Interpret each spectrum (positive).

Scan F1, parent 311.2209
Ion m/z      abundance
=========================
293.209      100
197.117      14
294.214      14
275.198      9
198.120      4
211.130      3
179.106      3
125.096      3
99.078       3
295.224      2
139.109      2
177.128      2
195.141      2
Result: Ion C18H31O4+, likely [M+H]+ of C18H30O4; structure open. (p = 0.90). RT = 5.5 min.
Peak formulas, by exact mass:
197.117: C11H17O3+ loss of C7H14O
275.198: C18H27O2+ loss of 2 H2O
293.209: C18H29O3+ loss of H2O

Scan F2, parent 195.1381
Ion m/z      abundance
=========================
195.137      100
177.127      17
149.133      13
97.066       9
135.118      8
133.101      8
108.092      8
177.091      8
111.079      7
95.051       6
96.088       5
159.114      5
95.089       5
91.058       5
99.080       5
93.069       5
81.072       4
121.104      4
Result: Composition C12H19O2+; not identified further. (p = 0.98). RT = 5.3 min.
Peak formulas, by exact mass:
93.069: C7H9+ loss of C5H10O2
97.066: C6H9O+ loss of C6H10O
99.080: C6H11O+ loss of C6H8O
111.079: C7H11O+ loss of C5H8O
133.101: C10H13+ loss of C2H6O2
135.118: C10H15+ loss of C2H4O2
149.133: C11H17+ loss of CH2O2
177.127: C12H17O+ loss of H2O
195.137: C12H19O2+ (precursor)

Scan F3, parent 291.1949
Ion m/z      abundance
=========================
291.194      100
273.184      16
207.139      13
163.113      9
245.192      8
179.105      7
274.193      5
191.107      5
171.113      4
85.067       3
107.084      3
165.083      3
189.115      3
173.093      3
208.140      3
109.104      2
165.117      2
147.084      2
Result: Composition C18H27O3+; not identified further. (p = 0.99). RT = 5.3 min.
Peak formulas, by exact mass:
107.084: C8H11+ loss of C10H16O3
163.113: C11H15O+ loss of C7H12O2
179.105: C11H15O2+ loss of C7H12O
191.107: C12H15O2+ loss of C6H12O
207.139: C13H19O2+ loss of C5H8O
245.192: C17H25O+ loss of CH2O2
273.184: C18H25O2+ loss of H2O
Chance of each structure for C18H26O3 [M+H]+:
oxabolone, CC12CCC3C4CCC(=O)C(O)=C4CCC3C1CCC2O, p=10%
CC(C)C(=O)C=C1C(=O)CC23CCCC(C)(C)C2CC1O3, p=5%
something else, p=85%

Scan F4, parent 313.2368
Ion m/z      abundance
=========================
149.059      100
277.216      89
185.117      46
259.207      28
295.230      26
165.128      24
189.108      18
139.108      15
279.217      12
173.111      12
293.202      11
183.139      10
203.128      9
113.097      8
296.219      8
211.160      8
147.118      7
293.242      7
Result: Composition C18H33O4+; not identified further. (p = 0.94). RT = 5.1 min.
Peak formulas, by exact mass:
113.097: C7H13O+
147.118: C11H15+ loss of C7H18O4
149.059: C9H9O2+ loss of C9H24O2
165.128: C11H17O+ loss of C7H16O3
183.139: C11H19O2+ loss of C7H14O2
185.117: C10H17O3+ loss of C8H16O
203.128: C10H19O4+ loss of C8H14
259.207: C18H27O+ loss of 3 H2O
277.216: C18H29O2+ loss of 2 H2O
295.230: C18H31O3+ loss of H2O

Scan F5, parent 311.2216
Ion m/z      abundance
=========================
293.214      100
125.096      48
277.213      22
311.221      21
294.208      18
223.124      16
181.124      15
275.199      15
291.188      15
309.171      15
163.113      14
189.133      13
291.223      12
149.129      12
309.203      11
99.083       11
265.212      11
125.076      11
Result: Ion C18H31O4+, likely [M+H]+ of C18H30O4; structure open. (p = 0.91). RT = 5.6 min.
Peak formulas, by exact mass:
125.096: C8H13O+ loss of C10H18O3
163.113: C11H15O+ loss of C7H16O3
181.124: C11H17O2+ loss of C7H14O2
275.199: C18H27O2+ loss of 2 H2O
293.214: C18H29O3+ loss of H2O
311.221: C18H31O4+ (precursor)

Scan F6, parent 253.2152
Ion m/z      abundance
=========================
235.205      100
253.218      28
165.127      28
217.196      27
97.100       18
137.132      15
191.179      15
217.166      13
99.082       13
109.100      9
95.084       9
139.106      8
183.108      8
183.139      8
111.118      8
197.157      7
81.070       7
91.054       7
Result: Composition C16H29O2+; not identified further. (p = 0.98). RT = 5.6 min.
Peak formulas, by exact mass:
81.070: C6H9+ loss of C10H20O2
91.054: C7H7+ loss of C9H22O2
95.084: C7H11+ loss of C9H18O2
97.100: C7H13+ loss of C9H16O2
99.082: C6H11O+ loss of C10H18O
109.100: C8H13+ loss of C8H16O2
111.118: C8H15+ loss of C8H14O2
137.132: C10H17+ loss of C6H12O2
165.127: C11H17O+ loss of C5H12O
183.139: C11H19O2+ loss of C5H10
191.179: C14H23+ loss of C2H6O2
217.196: C16H25+ loss of 2 H2O
235.205: C16H27O+ loss of H2O
253.218: C16H29O2+ (precursor)

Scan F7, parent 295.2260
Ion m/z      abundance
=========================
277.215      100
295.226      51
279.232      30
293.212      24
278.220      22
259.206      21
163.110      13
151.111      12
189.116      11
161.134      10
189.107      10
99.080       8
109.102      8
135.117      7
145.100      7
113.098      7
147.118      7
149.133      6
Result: Composition C18H31O3+; not identified further. (p = 0.99). RT = 5.1 min.
Peak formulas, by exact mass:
99.080: C6H11O+ loss of C12H20O2
109.102: C8H13+ loss of C10H18O3
113.098: C7H13O+ loss of C11H18O2
135.117: C10H15+ loss of C8H16O3
145.100: C11H13+ loss of C7H18O3
147.118: C11H15+ loss of C7H16O3
149.133: C11H17+ loss of C7H14O3
151.111: C10H15O+ loss of C8H16O2
161.134: C12H17+ loss of C6H14O3
163.110: C11H15O+ loss of C7H16O2
259.206: C18H27O+ loss of 2 H2O
277.215: C18H29O2+ loss of H2O
295.226: C18H31O3+ (precursor)

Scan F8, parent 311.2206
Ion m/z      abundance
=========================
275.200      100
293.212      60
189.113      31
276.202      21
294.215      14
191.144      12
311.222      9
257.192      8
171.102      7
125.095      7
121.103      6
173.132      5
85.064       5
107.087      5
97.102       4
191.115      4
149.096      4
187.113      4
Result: Composition C18H31O4+; not identified further. (p = 1.00). RT = 4.9 min.
Peak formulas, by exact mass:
85.064: C5H9O+
97.102: C7H13+
107.087: C8H11+
125.095: C8H13O+ loss of C10H18O3
171.102: C9H15O3+ loss of C9H16O
189.113: C9H17O4+ loss of C9H14
191.144: C13H19O+ loss of C5H12O3
257.192: C18H25O+ loss of 3 H2O
275.200: C18H27O2+ loss of 2 H2O
293.212: C18H29O3+ loss of H2O
311.222: C18H31O4+ (precursor)

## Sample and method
Source: Homo sapiens
Instrument: maXis
Preparation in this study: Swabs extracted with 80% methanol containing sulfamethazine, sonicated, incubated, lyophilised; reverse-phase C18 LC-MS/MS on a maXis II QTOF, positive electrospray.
Sample metadata: clinical group: deceased; extract: 80% methanol; material: skin swab; treatment: decomposition of donor body outdoors; method: reverse phase C18, positive ESI, maXis II
Dataset: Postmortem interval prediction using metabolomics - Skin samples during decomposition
